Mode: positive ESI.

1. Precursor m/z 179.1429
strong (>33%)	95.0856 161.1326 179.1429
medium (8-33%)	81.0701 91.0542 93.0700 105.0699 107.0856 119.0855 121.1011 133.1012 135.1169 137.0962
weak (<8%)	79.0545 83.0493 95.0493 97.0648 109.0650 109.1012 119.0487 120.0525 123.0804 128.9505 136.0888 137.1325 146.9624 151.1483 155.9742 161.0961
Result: Level 3: related to the [M+H-2H2O]+ ion of 10-Hydroxydecanoic acid, O=C(O)CCCCCCCCCO, with +C2H2 (+26.0157 Da). 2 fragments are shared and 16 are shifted. Ion formula C12H19O+. Reads as C2H2 more (two carbons and a double bond). The formula is firmer than the structure. It comes off at 386 s.
Annotated peaks: 79.0545: C6H7+; 81.0701: C6H9+ loss of C6H10O; 83.0493: C5H7O+ loss of C7H12; 91.0542: C7H7+ loss of C5H12O; 93.0700: C7H9+ loss of C5H10O; 95.0493: C6H7O+ loss of C6H12; 95.0856: C7H11+ loss of C5H8O; 97.0648: C6H9O+ loss of C6H10; 105.0699: C8H9+ loss of C4H10O; 107.0856: C8H11+ loss of C4H8O; 109.0650: C7H9O+ loss of C5H10; 109.1012: C8H13+ loss of C4H6O; 119.0855: C9H11+ loss of C3H8O; 121.1011: C9H13+ loss of C3H6O; 123.0804: C8H11O+ loss of C4H8; 133.1012: C10H13+ loss of C2H6O; 135.1169: C10H15+ loss of C2H4O; 137.0962: C9H13O+ loss of C3H6; 137.1325: C10H17+ loss of C2H2O; 161.1326: C12H17+ loss of H2O; 179.1429: precursor

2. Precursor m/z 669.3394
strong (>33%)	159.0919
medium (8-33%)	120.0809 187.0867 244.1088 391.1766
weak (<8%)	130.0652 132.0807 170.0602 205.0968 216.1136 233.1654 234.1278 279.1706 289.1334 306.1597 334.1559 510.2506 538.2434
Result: C37H45N6O6+; most likely C37H44N6O6 as [M+H]+. No structure assigned. It comes off at 379 s.
Annotated peaks: 120.0809: C8H10N+; 130.0652: C9H8N+; 132.0807: C9H10N+; 159.0919: C10H11N2+; 187.0867: C11H11N2O+; 205.0968: C11H13N2O2+; 244.1088: C13H14N3O2+; 279.1706: C15H23N2O3+; 306.1597: C19H20N3O+; 391.1766: C22H23N4O3+; 510.2506: C30H32N5O3+; 538.2434: C31H32N5O4+

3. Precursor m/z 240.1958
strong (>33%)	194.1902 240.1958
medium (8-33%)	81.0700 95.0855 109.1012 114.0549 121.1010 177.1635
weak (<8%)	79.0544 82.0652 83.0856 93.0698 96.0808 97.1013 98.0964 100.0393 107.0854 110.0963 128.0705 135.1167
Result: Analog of *NCC(=O)O with * = one 10:1 alkyl chain; mass difference +26.0157, +C2H2. 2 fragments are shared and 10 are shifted. That gives C14H25NO2 ([M+H]+). Most simply C2H2 more (two carbons and a double bond), position undetermined. Treat the relationship as a lead only. It comes off at 401 s.
Annotated peaks: 81.0700: C6H9+; 83.0856: C6H11+; 95.0855: C7H11+; 96.0808: C6H10N+; 97.1013: C7H13+; 98.0964: C6H12N+; 107.0854: C8H11+; 109.1012: C8H13+; 110.0963: C7H12N+; 114.0549: C5H8NO2+; 121.1010: C9H13+; 194.1902: C13H24N+ loss of CH2O2; 240.1958: precursor

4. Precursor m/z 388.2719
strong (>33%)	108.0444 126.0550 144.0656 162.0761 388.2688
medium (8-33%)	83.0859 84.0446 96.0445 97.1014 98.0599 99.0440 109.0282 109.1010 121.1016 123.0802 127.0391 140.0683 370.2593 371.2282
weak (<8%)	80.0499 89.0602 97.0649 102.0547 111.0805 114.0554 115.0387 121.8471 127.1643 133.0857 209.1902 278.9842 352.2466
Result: Composition C20H38NO6+; not identified further. It comes off at 439 s.
Annotated peaks: 80.0499: C5H6N+; 83.0859: C6H11+; 84.0446: C4H6NO+; 89.0602: C4H9O2+; 96.0445: C5H6NO+; 97.0649: C6H9O+; 97.1014: C7H13+; 98.0599: C5H8NO+; 99.0440: C5H7O2+; 102.0547: C4H8NO2+; 108.0444: C6H6NO+; 109.0282: C6H5O2+; 109.1010: C8H13+; 111.0805: C7H11O+; 114.0554: C5H8NO2+; 115.0387: C5H7O3+; 121.1016: C9H13+; 123.0802: C8H11O+; 126.0550: C6H8NO2+; 127.0391: C6H7O3+; 133.0857: C6H13O3+; 144.0656: C6H10NO3+; 162.0761: C6H12NO4+; 209.1902: C14H25O+; 352.2466: C20H34NO4+ loss of 2 H2O; 370.2593: C20H36NO5+ loss of H2O; 388.2688: precursor

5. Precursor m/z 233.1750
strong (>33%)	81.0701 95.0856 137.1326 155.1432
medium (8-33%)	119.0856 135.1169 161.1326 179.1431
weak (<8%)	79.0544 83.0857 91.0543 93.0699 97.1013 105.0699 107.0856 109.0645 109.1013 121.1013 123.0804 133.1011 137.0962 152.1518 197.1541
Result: C12H25O4+; most likely C12H24O4 as [M+H]+. No structure assigned. It comes off at 385 s.
Annotated peaks: 81.0701: C6H9+; 83.0857: C6H11+; 93.0699: C7H9+; 95.0856: C7H11+; 105.0699: C8H9+; 119.0856: C9H11+; 121.1013: C9H13+; 123.0804: C8H11O+; 133.1011: C10H13+; 135.1169: C10H15+ loss of C2H10O4; 137.1326: C10H17+ loss of C2H8O4; 155.1432: C10H19O+ loss of C2H6O3; 161.1326: C12H17+ loss of H8O4; 179.1431: C12H19O+ loss of 3 H2O
Structure candidates for C12H24O4 [M+H]+, most likely first: 0.04 3,11-Dihydroxydodecanoic acid, CC(O)CCCCCCCC(O)CC(=O)O; 0.03 3,12-dihydroxylauric acid, O=C(O)CC(O)CCCCCCCCCO; 0.03 3,9-dihydroxydodecanoic acid, CCCC(O)CCCCCC(O)CC(=O)O; 0.90 something else

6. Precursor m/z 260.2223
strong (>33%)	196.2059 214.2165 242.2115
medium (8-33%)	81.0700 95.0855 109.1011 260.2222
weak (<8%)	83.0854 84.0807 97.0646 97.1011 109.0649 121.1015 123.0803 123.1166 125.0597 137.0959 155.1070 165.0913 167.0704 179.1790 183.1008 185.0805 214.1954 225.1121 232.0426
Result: Composition C14H30NO3+; not identified further. It comes off at 416 s.
Annotated peaks: 81.0700: C6H9+; 83.0854: C6H11+; 95.0855: C7H11+; 97.1011: C7H13+; 109.1011: C8H13+; 123.1166: C9H15+; 137.0959: C9H13O+; 196.2059: C13H26N+ loss of CH2O2 + H2O; 214.2165: C13H28NO+ loss of CH2O2; 242.2115: C14H28NO2+ loss of H2O; 260.2222: precursor

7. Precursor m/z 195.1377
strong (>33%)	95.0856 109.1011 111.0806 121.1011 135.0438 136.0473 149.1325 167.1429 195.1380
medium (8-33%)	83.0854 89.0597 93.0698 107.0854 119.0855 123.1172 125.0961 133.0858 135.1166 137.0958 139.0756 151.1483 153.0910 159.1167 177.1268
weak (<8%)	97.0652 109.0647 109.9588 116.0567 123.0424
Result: Composition C12H19O2+; not identified further. It comes off at 415 s.
Annotated peaks: 83.0854: C6H11+; 93.0698: C7H9+; 95.0856: C7H11+; 97.0652: C6H9O+ loss of C6H10O; 107.0854: C8H11+ loss of C4H8O2; 109.0647: C7H9O+ loss of C5H10O; 109.1011: C8H13+ loss of C4H6O2; 111.0806: C7H11O+ loss of C5H8O; 119.0855: C9H11+ loss of C3H8O2; 121.1011: C9H13+ loss of C3H6O2; 123.1172: C9H15+ loss of C3H4O2; 125.0961: C8H13O+ loss of C4H6O; 135.1166: C10H15+ loss of C2H4O2; 137.0958: C9H13O+ loss of C3H6O; 139.0756: C8H11O2+ loss of C4H8; 149.1325: C11H17+ loss of CH2O2; 151.1483: C11H19+ loss of CO2; 153.0910: C9H13O2+ loss of C3H6; 159.1167: C12H15+ loss of 2 H2O; 167.1429: C11H19O+ loss of CO; 177.1268: C12H17O+ loss of H2O; 195.1380: precursor

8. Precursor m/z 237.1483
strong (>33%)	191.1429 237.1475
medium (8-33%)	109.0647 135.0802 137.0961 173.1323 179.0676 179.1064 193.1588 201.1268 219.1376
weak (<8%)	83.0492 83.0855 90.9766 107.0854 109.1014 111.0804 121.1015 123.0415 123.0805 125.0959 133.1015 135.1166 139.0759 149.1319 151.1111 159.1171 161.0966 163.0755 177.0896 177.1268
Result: C14H21O3+; most likely C14H20O3 as [M+H]+. No structure assigned. It comes off at 414 s.
Annotated peaks: 83.0492: C5H7O+; 107.0854: C8H11+; 109.0647: C7H9O+; 111.0804: C7H11O+; 123.0805: C8H11O+; 135.0802: C9H11O+; 135.1166: C10H15+; 137.0961: C9H13O+; 159.1171: C12H15+ loss of C2H6O3; 163.0755: C10H11O2+ loss of C4H10O; 173.1323: C13H17+ loss of CH2O2 + H2O; 177.1268: C12H17O+ loss of C2H4O2; 179.1064: C11H15O2+ loss of C3H6O; 191.1429: C13H19O+ loss of CH2O2; 193.1588: C13H21O+ loss of CO2; 201.1268: C14H17O+ loss of 2 H2O; 219.1376: C14H19O2+ loss of H2O; 237.1475: precursor

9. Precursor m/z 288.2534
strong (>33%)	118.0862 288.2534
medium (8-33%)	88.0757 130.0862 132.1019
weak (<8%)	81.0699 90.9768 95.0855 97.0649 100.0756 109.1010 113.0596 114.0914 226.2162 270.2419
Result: Composition C16H34NO3+; not identified further. It comes off at 409 s.
Annotated peaks: 88.0757: C4H10NO+; 114.0914: C6H12NO+; 118.0862: C5H12NO2+; 130.0862: C6H12NO2+; 132.1019: C6H14NO2+; 226.2162: C14H28NO+ loss of C2H6O2; 288.2534: precursor

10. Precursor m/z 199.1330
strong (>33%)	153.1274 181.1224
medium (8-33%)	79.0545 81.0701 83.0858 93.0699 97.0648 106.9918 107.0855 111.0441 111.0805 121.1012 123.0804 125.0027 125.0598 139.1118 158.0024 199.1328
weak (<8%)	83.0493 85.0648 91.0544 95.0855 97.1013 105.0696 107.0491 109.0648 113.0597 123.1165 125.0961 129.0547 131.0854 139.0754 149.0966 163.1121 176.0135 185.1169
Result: C11H19O3+; most likely C11H18O3 as [M+H]+. No structure assigned. It comes off at 434 s.
Annotated peaks: 79.0545: C6H7+; 81.0701: C6H9+; 83.0858: C6H11+; 93.0699: C7H9+; 95.0855: C7H11+; 97.0648: C6H9O+; 97.1013: C7H13+; 107.0855: C8H11+ loss of C3H8O3; 111.0441: C6H7O2+ loss of C5H12O; 111.0805: C7H11O+ loss of C4H8O2; 121.1012: C9H13+ loss of C2H6O3; 123.0804: C8H11O+ loss of C3H8O2; 125.0598: C7H9O2+ loss of C4H10O; 125.0961: C8H13O+ loss of C3H6O2; 129.0547: C6H9O3+ loss of C5H10; 131.0854: C10H11+ loss of CH8O3; 139.0754: C8H11O2+ loss of C3H8O; 139.1118: C9H15O+ loss of C2H4O2; 149.0966: C10H13O+ loss of CH6O2; 153.1274: C10H17O+ loss of CH2O2; 181.1224: C11H17O2+ loss of H2O; 199.1328: precursor

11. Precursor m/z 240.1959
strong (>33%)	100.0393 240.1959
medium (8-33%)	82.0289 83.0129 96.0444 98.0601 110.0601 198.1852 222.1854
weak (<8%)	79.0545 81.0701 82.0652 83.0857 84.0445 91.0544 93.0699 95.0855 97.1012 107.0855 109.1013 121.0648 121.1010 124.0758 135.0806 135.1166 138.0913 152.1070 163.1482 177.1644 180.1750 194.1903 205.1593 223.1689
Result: Composition C14H26NO2+; not identified further. It comes off at 447 s.
Annotated peaks: 79.0545: C6H7+; 81.0701: C6H9+; 82.0289: C4H4NO+; 82.0652: C5H8N+; 83.0129: C4H3O2+; 83.0857: C6H11+; 84.0445: C4H6NO+; 93.0699: C7H9+; 95.0855: C7H11+; 96.0444: C5H6NO+; 97.1012: C7H13+; 98.0601: C5H8NO+; 100.0393: C4H6NO2+; 107.0855: C8H11+; 109.1013: C8H13+; 110.0601: C6H8NO+; 121.1010: C9H13+; 124.0758: C7H10NO+; 138.0913: C8H12NO+; 163.1482: C12H19+ loss of C2H7NO2; 194.1903: C13H24N+ loss of CH2O2; 198.1852: C12H24NO+ loss of C2H2O; 222.1854: C14H24NO+ loss of H2O; 240.1959: precursor

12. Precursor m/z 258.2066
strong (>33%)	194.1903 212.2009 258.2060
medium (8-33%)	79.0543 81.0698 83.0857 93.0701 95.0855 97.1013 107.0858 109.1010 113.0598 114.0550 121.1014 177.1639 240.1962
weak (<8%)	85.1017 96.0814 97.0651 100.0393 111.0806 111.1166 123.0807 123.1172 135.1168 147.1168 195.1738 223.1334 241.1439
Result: C14H28NO3+; most likely C14H27NO3 as [M+H]+. No structure assigned. It comes off at 387 s.
Annotated peaks: 79.0543: C6H7+; 81.0698: C6H9+; 83.0857: C6H11+; 85.1017: C6H13+; 93.0701: C7H9+; 95.0855: C7H11+; 96.0814: C6H10N+; 97.0651: C6H9O+; 97.1013: C7H13+; 100.0393: C4H6NO2+; 107.0858: C8H11+; 109.1010: C8H13+; 111.0806: C7H11O+; 111.1166: C8H15+; 113.0598: C6H9O2+; 114.0550: C5H8NO2+; 121.1014: C9H13+; 123.0807: C8H11O+; 123.1172: C9H15+; 135.1168: C10H15+; 147.1168: C11H15+; 177.1639: C13H21+ loss of CH7NO3; 194.1903: C13H24N+ loss of CH2O2 + H2O; 195.1738: C13H23O+ loss of CH5NO2; 212.2009: C13H26NO+ loss of CH2O2; 240.1962: C14H26NO2+ loss of H2O; 258.2060: precursor
Structure candidates for C14H27NO3 [M+H]+, most likely first: 0.13 2-amino-3-oxotetradecanoic acid, CCCCCCCCCCCC(=O)C(N)C(=O)O; 0.87 something else

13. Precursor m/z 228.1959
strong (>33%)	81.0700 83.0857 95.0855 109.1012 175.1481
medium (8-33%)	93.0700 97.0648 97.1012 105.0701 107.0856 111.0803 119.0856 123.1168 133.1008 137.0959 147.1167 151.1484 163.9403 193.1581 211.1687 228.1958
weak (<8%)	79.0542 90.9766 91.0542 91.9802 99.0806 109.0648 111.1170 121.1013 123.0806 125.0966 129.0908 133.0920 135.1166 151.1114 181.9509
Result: Composition C13H26NO2+; not identified further. It comes off at 411 s.
Annotated peaks: 79.0542: C6H7+; 81.0700: C6H9+; 83.0857: C6H11+; 91.0542: C7H7+; 93.0700: C7H9+; 95.0855: C7H11+; 97.0648: C6H9O+; 97.1012: C7H13+; 99.0806: C6H11O+; 105.0701: C8H9+; 107.0856: C8H11+; 109.0648: C7H9O+; 109.1012: C8H13+; 111.0803: C7H11O+; 111.1170: C8H15+; 119.0856: C9H11+; 121.1013: C9H13+; 123.0806: C8H11O+; 123.1168: C9H15+; 125.0966: C8H13O+; 129.0908: C7H13O2+ loss of C6H13N; 133.1008: C10H13+ loss of C3H13NO2; 135.1166: C10H15+ loss of C3H11NO2; 147.1167: C11H15+ loss of C2H11NO2; 151.1114: C10H15O+ loss of C3H11NO; 151.1484: C11H19+ loss of C2H7NO2; 175.1481: C13H19+ loss of 2 H2O + NH3; 193.1581: C13H21O+ loss of H2O + NH3; 211.1687: C13H23O2+ loss of NH3; 228.1958: precursor

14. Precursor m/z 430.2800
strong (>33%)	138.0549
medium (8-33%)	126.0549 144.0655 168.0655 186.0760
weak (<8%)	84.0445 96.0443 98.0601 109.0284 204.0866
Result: Composition C22H40NO7+; not identified further. It comes off at 442 s.
Annotated peaks: 96.0443: C5H6NO+; 98.0601: C5H8NO+; 126.0549: C6H8NO2+; 138.0549: C7H8NO2+; 144.0655: C6H10NO3+; 168.0655: C8H10NO3+; 186.0760: C8H12NO4+
Structure candidates for C22H41NO8 [M+H-H2O]+, most likely first: 0.09 CCCCCCCCCCCC(O)CC(=O)OC1C(O)C(CO)OC(O)C1NC(C)=O; 0.91 something else

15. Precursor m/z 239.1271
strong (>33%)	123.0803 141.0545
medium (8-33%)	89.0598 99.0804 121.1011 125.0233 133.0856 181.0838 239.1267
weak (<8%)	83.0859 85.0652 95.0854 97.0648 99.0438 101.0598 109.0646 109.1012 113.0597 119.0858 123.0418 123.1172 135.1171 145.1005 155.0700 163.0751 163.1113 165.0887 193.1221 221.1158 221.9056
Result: C13H19O4+; most likely C13H18O4 as [M+H]+. No structure assigned. It comes off at 407 s.
Annotated peaks: 89.0598: C4H9O2+; 99.0804: C6H11O+; 101.0598: C5H9O2+; 121.1011: C9H13+; 123.0803: C8H11O+; 125.0233: C6H5O3+; 133.0856: C6H13O3+; 141.0545: C7H9O3+ loss of C6H10O; 163.1113: C11H15O+ loss of C2H4O3; 193.1221: C12H17O2+ loss of CH2O2; 239.1267: precursor

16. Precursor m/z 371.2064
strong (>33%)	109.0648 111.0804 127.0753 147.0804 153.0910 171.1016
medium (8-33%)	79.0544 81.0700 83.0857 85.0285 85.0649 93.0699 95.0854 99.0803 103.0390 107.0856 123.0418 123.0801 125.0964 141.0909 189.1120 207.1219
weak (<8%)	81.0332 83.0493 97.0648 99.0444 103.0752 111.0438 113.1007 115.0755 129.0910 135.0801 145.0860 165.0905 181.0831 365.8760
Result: C19H31O7+; most likely C19H30O7 as [M+H]+. No structure assigned. It comes off at 402 s.
Annotated peaks: 79.0544: C6H7+; 81.0332: C5H5O+; 81.0700: C6H9+; 83.0493: C5H7O+; 83.0857: C6H11+; 85.0285: C4H5O2+; 85.0649: C5H9O+; 93.0699: C7H9+; 95.0854: C7H11+; 97.0648: C6H9O+; 99.0444: C5H7O2+; 99.0803: C6H11O+; 103.0390: C4H7O3+; 103.0752: C5H11O2+; 107.0856: C8H11+; 109.0648: C7H9O+; 111.0438: C6H7O2+; 111.0804: C7H11O+; 115.0755: C6H11O2+; 123.0801: C8H11O+; 125.0964: C8H13O+; 127.0753: C7H11O2+; 129.0910: C7H13O2+; 135.0801: C9H11O+; 141.0909: C8H13O2+; 145.0860: C7H13O3+; 147.0804: C10H11O+; 153.0910: C9H13O2+; 165.0905: C10H13O2+; 171.1016: C9H15O3+; 189.1120: C9H17O4+; 207.1219: C9H19O5+

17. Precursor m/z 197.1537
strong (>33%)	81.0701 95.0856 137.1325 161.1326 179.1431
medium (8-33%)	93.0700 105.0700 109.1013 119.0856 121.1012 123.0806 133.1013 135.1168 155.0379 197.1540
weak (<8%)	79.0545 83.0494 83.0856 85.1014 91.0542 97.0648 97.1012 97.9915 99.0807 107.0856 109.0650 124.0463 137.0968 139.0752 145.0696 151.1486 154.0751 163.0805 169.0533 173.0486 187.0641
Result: Composition C12H21O2+; not identified further. It comes off at 384 s.
Annotated peaks: 79.0545: C6H7+; 81.0701: C6H9+; 83.0494: C5H7O+; 83.0856: C6H11+; 91.0542: C7H7+; 93.0700: C7H9+; 95.0856: C7H11+; 97.0648: C6H9O+; 97.1012: C7H13+; 99.0807: C6H11O+ loss of C6H10O; 105.0700: C8H9+ loss of C4H12O2; 107.0856: C8H11+ loss of C4H10O2; 109.1013: C8H13+ loss of C4H8O2; 119.0856: C9H11+ loss of C3H10O2; 121.1012: C9H13+ loss of C3H8O2; 123.0806: C8H11O+ loss of C4H10O; 133.1013: C10H13+ loss of C2H8O2; 135.1168: C10H15+ loss of C2H6O2; 137.0968: C9H13O+ loss of C3H8O; 137.1325: C10H17+ loss of C2H4O2; 151.1486: C11H19+ loss of CH2O2; 161.1326: C12H17+ loss of 2 H2O; 179.1431: C12H19O+ loss of H2O; 197.1540: precursor

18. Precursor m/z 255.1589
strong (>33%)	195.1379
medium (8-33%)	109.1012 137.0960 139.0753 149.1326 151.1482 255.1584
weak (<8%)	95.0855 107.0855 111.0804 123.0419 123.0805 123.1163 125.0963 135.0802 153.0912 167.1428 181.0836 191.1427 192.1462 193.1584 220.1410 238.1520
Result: C14H23O4+; most likely C14H22O4 as [M+H]+. No structure assigned. It comes off at 417 s.
Annotated peaks: 109.1012: C8H13+; 137.0960: C9H13O+; 139.0753: C8H11O2+; 149.1326: C11H17+; 151.1482: C11H19+; 167.1428: C11H19O+ loss of C3H4O3; 191.1427: C13H19O+ loss of CH2O2 + H2O; 195.1379: C12H19O2+ loss of C2H4O2; 255.1584: precursor

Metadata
Organism or sample type: Escherichia coli
Mass spectrometer: Q Exactive
Preparation in this study: Extracts of bacterial cultures analysed by LC-MS/MS on a Q Exactive for feature-based molecular networking.
Sample: strain: Nissle
Project: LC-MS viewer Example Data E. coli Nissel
Tags: LC-MS viewer, Feature-based Molecular Networking, Metabolomics, Test Data, KO Mutant, E. coli Nissel
Repository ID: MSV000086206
